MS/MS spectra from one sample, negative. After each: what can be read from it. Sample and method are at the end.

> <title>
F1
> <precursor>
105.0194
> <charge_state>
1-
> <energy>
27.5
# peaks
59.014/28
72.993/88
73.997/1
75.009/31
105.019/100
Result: Fragments: 75.009 C2H3O3-, 72.993 C2HO3-. Composition C3H5O4-; not identified further. (p = 1.00).

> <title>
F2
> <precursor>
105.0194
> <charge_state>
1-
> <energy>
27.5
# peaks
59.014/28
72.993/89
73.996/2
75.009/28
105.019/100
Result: Peaks explained: 75.009 C2H3O3-, 72.993 C2HO3-. Composition C3H5O4-; not identified further. (p = 1.00).

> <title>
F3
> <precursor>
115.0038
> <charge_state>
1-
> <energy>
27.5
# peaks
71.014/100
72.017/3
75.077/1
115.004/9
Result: Likely formula C4H4O4 ([M-H]-, ion C4H3O4-). (p = 0.99).
Structure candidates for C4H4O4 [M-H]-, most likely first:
48% Fumaric acid, O=C(O)C=CC(=O)O
5% 2-methyl-3-oxooxirane-2-carboxylic acid, CC1(C(=O)O)OC1=O
5% 3-hydroxy-4-oxobut-2-enoic acid, O=CC(O)=CC(=O)O
42% other

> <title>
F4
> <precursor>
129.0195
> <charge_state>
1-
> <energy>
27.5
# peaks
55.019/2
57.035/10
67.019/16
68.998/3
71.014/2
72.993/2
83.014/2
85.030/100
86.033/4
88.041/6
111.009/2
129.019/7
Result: Fragments: 85.030 C4H5O2-, 67.019 C4H3O-. Composition C5H5O4-; not identified further. (p = 1.00).

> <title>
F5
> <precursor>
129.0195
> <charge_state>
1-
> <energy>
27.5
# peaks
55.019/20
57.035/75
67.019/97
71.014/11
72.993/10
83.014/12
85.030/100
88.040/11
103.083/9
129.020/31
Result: Main product ions: 85.030 C4H5O2-, 67.019 C4H3O-, 57.035 C3H5O-, 55.019 C3H3O-. Composition C5H5O4-; not identified further. (p = 1.00).

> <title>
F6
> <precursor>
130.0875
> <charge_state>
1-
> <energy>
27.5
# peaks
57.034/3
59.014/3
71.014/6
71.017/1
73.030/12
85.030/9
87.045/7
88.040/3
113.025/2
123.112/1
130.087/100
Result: Main product ions: 88.040 C3H6NO2-, 87.045 C4H7O2-, 85.030 C4H5O2-, 73.030 C3H5O2-, 71.014 C3H3O2-, 57.034 C3H5O-. Likely formula C6H13NO2 ([M-H]-, ion C6H12NO2-). (p = 0.98).
Structure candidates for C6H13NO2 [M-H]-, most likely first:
28% 2-(propan-2-ylamino)propanoic acid, CC(C)NC(C)C(=O)O
7% 2-(propylamino)propanoic acid, CCCNC(C)C(=O)O
65% other

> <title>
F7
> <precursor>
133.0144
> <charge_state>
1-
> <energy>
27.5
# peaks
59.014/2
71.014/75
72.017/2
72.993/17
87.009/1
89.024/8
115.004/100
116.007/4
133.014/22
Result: Fragments: 115.004 C4H3O4-, 89.024 C3H5O3-, 72.993 C2HO3-, 71.014 C3H3O2-. Composition C4H5O5-; not identified further. (p = 1.00).

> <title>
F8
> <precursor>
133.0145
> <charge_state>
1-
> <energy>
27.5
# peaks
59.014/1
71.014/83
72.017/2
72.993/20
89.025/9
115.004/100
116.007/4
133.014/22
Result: Main product ions: 115.004 C4H3O4-, 89.025 C3H5O3-, 72.993 C2HO3-, 71.014 C3H3O2-. Composition C4H5O5-; not identified further. Likely class: Hydroxy acids and derivatives. (p = 1.00).

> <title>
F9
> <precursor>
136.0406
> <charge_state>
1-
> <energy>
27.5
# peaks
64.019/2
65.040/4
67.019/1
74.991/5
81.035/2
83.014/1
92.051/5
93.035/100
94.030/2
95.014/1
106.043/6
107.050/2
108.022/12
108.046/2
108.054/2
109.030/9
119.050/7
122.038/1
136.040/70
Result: Peaks explained: 109.030 C6H5O2-, 93.035 C6H5O-, 92.051 C6H6N-. Likely formula C7H7NO2 ([M-H]-, ion C7H6NO2-). (p = 0.99).
Structure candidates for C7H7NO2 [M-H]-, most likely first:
7% 4-Hydroxybenzamide, NC(=O)c1ccc(O)cc1
5% 3-hydroxybenzamide, NC(=O)c1cccc(O)c1
5% 3-(nitrosomethyl)phenol, O=NCc1cccc(O)c1
5% salicylamide, NC(=O)c1ccccc1O
3% Salicylaldehyde oxime, O=NCc1ccccc1O
75% other

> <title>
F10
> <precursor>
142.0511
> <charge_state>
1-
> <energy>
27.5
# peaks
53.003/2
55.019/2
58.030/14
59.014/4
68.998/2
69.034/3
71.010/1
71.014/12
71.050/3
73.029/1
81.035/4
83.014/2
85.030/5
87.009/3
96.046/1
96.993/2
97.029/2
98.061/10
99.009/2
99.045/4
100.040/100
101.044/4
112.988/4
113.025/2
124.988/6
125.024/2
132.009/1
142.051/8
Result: Likely formula C6H9NO3 ([M-H]-, ion C6H8NO3-). (p = 0.96).
Structure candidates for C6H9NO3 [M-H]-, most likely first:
15% 1-acetylazetidine-2-carboxylic acid, CC(=O)N1CCC1C(=O)O
8% 2-acetamidobut-2-enoic acid, CC=C(NC(C)=O)C(=O)O
3% 1-acetamidocyclopropane-1-carboxylic acid, CC(=O)NC1(C(=O)O)CC1
74% other

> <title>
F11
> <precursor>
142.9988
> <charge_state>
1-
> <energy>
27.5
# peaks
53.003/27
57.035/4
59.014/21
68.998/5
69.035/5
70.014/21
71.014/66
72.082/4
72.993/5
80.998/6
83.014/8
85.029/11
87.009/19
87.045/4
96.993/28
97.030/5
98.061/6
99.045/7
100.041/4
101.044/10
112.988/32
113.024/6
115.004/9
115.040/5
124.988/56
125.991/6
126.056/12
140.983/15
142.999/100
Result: Main product ions: 112.988 C4HO4-, 96.993 C4HO3-, 87.009 C3H3O3-, 71.014 C3H3O2-, 59.014 C2H3O2-, 53.003 C3HO-. Composition C5H3O5-; not identified further. (p = 0.99).

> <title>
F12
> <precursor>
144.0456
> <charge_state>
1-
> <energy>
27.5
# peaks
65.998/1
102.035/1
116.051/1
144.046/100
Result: Likely formula C9H7NO ([M-H]-, ion C9H6NO-). (p = 0.99).
Structure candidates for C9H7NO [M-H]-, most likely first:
29% Benzoylacetonitrile, N#CCC(=O)c1ccccc1
10% 4-Hydroxyquinoline, Oc1ccnc2ccccc12
61% other

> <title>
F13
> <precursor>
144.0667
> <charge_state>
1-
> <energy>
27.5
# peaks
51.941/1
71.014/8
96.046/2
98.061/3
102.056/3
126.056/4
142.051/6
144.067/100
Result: Composition C6H10NO3-; not identified further. Likely class: Carboxylic acids and derivatives. (p = 1.00).

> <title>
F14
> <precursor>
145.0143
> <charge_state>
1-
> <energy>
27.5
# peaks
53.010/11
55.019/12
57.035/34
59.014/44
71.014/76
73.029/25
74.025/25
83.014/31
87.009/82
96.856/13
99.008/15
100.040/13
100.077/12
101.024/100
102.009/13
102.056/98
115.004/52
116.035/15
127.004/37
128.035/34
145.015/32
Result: Fragments: 127.004 C5H3O4-, 115.004 C4H3O4-, 101.024 C4H5O3-, 87.009 C3H3O3-, 71.014 C3H3O2-, 59.014 C2H3O2-. Composition C5H5O5-; not identified further. (p = 1.00).

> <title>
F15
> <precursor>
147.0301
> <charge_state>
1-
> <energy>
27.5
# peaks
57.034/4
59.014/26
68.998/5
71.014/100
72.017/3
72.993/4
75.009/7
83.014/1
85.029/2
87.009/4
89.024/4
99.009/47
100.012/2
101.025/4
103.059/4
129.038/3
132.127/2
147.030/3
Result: Fragments: 99.009 C4H3O3-, 71.014 C3H3O2-, 59.014 C2H3O2-. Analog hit: Gluconic acid | O=C(O)C(O)C(O)C(O)C(O)CO | [M-H-H2O]- | delta -30.0106 | -CH2O. (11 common, 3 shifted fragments) Ion formula C5H7O5-. The formula is firmer than the structure.

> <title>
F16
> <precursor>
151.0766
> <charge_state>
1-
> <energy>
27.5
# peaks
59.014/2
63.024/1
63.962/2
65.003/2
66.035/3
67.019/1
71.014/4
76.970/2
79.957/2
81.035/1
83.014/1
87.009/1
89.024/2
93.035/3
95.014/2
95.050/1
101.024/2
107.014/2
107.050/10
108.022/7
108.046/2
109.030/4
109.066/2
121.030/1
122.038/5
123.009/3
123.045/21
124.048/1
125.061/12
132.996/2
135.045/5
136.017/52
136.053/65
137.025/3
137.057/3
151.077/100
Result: Fragments: 125.061 C7H9O2-, 123.045 C7H7O2-. Composition C9H11O2-; not identified further. (p = 1.00).

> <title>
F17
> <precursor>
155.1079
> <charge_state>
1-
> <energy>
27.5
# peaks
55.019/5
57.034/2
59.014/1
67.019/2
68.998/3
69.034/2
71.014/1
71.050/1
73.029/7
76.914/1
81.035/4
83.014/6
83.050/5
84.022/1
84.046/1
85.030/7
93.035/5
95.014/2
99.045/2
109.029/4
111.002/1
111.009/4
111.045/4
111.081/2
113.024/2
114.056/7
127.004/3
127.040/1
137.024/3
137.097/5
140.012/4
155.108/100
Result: Composition C9H15O2-; not identified further. (p = 0.99).

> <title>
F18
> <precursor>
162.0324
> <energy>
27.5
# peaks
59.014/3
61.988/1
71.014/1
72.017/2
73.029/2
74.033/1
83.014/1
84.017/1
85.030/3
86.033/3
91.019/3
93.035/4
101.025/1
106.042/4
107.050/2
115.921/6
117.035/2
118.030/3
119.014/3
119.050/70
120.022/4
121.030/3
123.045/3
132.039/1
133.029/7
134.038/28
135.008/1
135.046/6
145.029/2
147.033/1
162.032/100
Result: Not annotated.

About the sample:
Species named by the depositors: Laurus nobilis
Acquired on: Q Exactive
Study: Reference metabolome of Laurus nobilis, several tissues, redundant spectra removed
